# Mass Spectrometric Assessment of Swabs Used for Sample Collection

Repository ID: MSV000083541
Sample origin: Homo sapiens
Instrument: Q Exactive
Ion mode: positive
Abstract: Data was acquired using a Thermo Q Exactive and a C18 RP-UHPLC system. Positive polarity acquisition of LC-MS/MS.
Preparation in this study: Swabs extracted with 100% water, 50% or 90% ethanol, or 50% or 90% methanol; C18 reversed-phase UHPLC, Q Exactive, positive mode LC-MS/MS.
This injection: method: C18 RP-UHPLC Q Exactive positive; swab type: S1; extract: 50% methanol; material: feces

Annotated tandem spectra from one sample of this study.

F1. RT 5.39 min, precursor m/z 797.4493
79.055	666	C6H7+
81.034	999	C5H5O+
83.049	504	C5H7O+
89.060	888	C4H9O2+
91.054	425	C7H7+
95.049	435	C6H7O+
105.070	408	C8H9+
131.086	420	C10H11+
133.086	475
171.138	881	C10H19O2+
What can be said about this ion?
C36H70NaO17+; most likely C36H70O17 as [M+Na]+. No structure assigned. Likely class: Carboxylic acids and derivatives. This ion alone may not settle the call. (p = 0.91)

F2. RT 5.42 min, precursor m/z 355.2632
107.086	68	C8H11+
145.101	605	C11H13+
147.117	83	C11H15+
149.133	235	C11H17+
199.148	100	C15H19+
213.164	79	C16H21+
309.258	999	C23H33+ (loss of CH2O2)
310.261	108
337.253	108	C24H33O+ (loss of H2O)
355.264	593	C24H35O2+ (precursor)
Annotation?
Ion formula C24H35O2+; adduct and structure open. Likely class: Steroids and steroid derivatives. Possibly formed in the source. (p = 1.00)

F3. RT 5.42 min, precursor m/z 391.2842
121.101	146	C9H13+
145.101	534	C11H13+
149.133	207	C11H17+
171.138	185
199.149	144	C15H19+
215.180	160	C16H23+
309.258	999	C23H33+ (loss of CH6O4)
337.253	278	C24H33O+ (loss of 3 H2O)
355.264	521	C24H35O2+ (loss of 2 H2O)
373.275	173	C24H37O3+ (loss of H2O)
Identity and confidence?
12-Ketolithocholic acid, C24H38O4, [M+H]+, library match (level 2). SMILES CC(CCC(=O)O)C1CCC2C3CCC4CC(O)CCC4(C)C3CC(=O)C12C. (Steroids and steroid derivatives)

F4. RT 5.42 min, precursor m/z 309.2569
95.086	87	C7H11+
107.086	106	C8H11+
145.101	480	C11H13+
147.117	95	C11H15+
149.133	193	C11H17+
199.148	83	C15H19+
201.164	117	C15H21+
213.164	99	C16H21+ (loss of C7H12)
215.180	149	C16H23+ (loss of C7H10)
309.258	999	C23H33+ (precursor)
Identity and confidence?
Ion formula C23H33+; adduct and structure open. Possibly formed in the source. (p = 0.97)

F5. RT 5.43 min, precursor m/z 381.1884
81.070	98	C6H9+
93.070	103	C7H9+
95.049	140	C6H7O+
121.101	320	C9H13+
161.133	120	C12H17+
179.143	452	C12H19O+
201.126	90	C12H18NaO+
261.146	340	C14H22NaO3+
321.167	690	C16H26NaO5+ (loss of C2H4O2)
381.189	999	C18H30NaO7+ (precursor)
Annotation?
C18H30NaO7+; most likely C18H30O7 as [M+Na]+. No structure assigned. (p = 0.97)

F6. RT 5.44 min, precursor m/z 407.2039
89.060	73	C4H9O2+
93.070	89	C7H9+
105.070	73	C8H9+
107.085	74	C8H11+
147.117	164	C11H15+
149.133	70	C11H17+
287.162	313	C16H24NaO3+
313.235	215
347.184	718	C18H28NaO5+ (loss of C2H4O2)
407.205	999	C20H32NaO7+ (precursor)
Which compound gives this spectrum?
C20H32NaO7+; most likely C20H32O7 as [M+Na]+. No structure assigned. (p = 0.99).
Chance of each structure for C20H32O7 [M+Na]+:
  CC(=O)OC1CC2(C)C(OC(C)=O)C(C)(O)CCC2C(C)(C)C1OC(C)=O: 0.10
  none of these: 0.90

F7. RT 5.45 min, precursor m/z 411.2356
93.070	420	C7H9+
95.086	444	C7H11+
117.070	416	C9H9+
119.086	430	C9H11+
131.086	581	C10H11+
145.102	438	C11H13+
157.101	456	C12H13+
173.133	999	C13H17+
213.164	429	C16H21+
351.178	416
Which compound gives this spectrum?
Formula only (level 4): C22H34O7, [M+H]+.

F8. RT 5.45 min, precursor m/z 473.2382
67.055	173	C5H7+
79.055	124	C6H7+
91.054	138	C7H7+
93.070	109	C7H9+
95.086	105	C7H11+
117.070	361	C9H9+
119.086	98	C9H11+
131.086	489	C10H11+
145.101	361	C11H13+
173.133	999	C13H17+
What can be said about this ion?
Ion formula C23H37O10+; adduct and structure open. (p = 0.99)
